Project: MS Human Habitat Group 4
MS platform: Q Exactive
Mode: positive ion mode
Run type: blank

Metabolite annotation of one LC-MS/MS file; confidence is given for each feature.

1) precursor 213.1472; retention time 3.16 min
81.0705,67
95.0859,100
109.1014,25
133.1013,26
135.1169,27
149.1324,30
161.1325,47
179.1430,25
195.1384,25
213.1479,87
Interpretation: Formula only (level 4): ion C12H21O3+; adduct uncertain.
Fragment ions: 213.1479 = precursor; 195.1384 = C12H19O2+ (loss of H2O); 149.1324 = C11H17+ (loss of CH2O2 + H2O); 135.1169 = C10H15+ (loss of C2H6O3); 133.1013 = C10H13+ (loss of C2H8O3); 109.1014 = C8H13+; 95.0859 = C7H11+; 81.0705 = C6H9+

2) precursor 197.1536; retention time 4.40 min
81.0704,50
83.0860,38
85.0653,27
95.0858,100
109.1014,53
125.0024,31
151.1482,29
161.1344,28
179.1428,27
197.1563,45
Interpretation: Ion formula C12H21O2+; adduct and structure open.
Fragment ions: 197.1563 = precursor; 179.1428 = C12H19O+ (loss of H2O); 151.1482 = C11H19+ (loss of CH2O2); 109.1014 = C8H13+ (loss of C4H8O2); 95.0858 = C7H11+; 85.0653 = C5H9O+; 83.0860 = C6H11+; 81.0704 = C6H9+

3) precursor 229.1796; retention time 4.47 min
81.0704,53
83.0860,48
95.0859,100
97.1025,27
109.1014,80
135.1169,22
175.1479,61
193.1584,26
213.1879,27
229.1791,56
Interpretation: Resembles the [M+H-H2O]+ spectrum of Brassylic acid (O=C(O)CCCCCCCCCCCC(=O)O, m/z 227.1642); the precursor differs by +H2. Ion formula C13H25O3+. Likely change: two more hydrogens (a reduced form). The formula is firmer than the structure.
Fragment ions: 229.1791 = precursor; 193.1584 = C13H21O+ (loss of 2 H2O); 175.1479 = C13H19+ (loss of 3 H2O); 135.1169 = C10H15+ (loss of C3H10O3); 109.1014 = C8H13+; 95.0859 = C7H11+; 83.0860 = C6H11+; 81.0704 = C6H9+

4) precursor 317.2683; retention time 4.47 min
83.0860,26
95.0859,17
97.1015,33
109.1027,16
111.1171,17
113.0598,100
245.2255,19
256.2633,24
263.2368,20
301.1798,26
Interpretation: C18H37O4+; most likely C18H36O4 as [M+H]+. No structure assigned.
Fragment ions: 263.2368 = C18H31O+ (loss of 3 H2O); 245.2255 = C18H29+ (loss of H8O4); 113.0598 = C6H9O2+; 111.1171 = C8H15+; 97.1015 = C7H13+; 95.0859 = C7H11+; 83.0860 = C6H11+

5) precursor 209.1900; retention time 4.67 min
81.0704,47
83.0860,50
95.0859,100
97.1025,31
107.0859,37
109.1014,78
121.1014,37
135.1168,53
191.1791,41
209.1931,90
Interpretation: Ion formula C14H25O+; adduct and structure open.
Fragment ions: 191.1791 = C14H23+ (loss of H2O); 135.1168 = C10H15+ (loss of C4H10O); 121.1014 = C9H13+ (loss of C5H12O); 109.1014 = C8H13+; 107.0859 = C8H11+; 95.0859 = C7H11+; 83.0860 = C6H11+; 81.0704 = C6H9+

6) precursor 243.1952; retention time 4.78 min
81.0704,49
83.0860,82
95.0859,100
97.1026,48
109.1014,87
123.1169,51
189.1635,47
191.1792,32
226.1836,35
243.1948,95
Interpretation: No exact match. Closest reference: Brassylic acid, O=C(O)CCCCCCCCCCCC(=O)O ([M+H-H2O]+ 227.1642), shifted by +16.0313 (+CH4). That gives C14H27O3+. The link is tentative.
Fragment ions: 243.1948 = precursor; 189.1635 = C14H21+ (loss of 3 H2O); 123.1169 = C9H15+; 109.1014 = C8H13+; 95.0859 = C7H11+; 83.0860 = C6H11+; 81.0704 = C6H9+

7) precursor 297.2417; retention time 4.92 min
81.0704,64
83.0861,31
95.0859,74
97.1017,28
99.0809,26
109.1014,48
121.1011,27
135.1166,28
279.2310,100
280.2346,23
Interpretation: Ion formula C18H33O3+; adduct and structure open.
Fragment ions: 279.2310 = C18H31O2+ (loss of H2O); 135.1166 = C10H15+; 121.1011 = C9H13+; 109.1014 = C8H13+; 99.0809 = C6H11O+; 97.1017 = C7H13+; 95.0859 = C7H11+; 83.0861 = C6H11+; 81.0704 = C6H9+

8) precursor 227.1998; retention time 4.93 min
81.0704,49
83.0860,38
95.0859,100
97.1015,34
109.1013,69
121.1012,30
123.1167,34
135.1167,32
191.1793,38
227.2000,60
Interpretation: Ion formula C14H27O2+; adduct and structure open.
Fragment ions: 227.2000 = precursor; 191.1793 = C14H23+ (loss of 2 H2O); 123.1167 = C9H15+; 121.1012 = C9H13+; 109.1013 = C8H13+; 97.1015 = C7H13+; 95.0859 = C7H11+; 83.0860 = C6H11+; 81.0704 = C6H9+
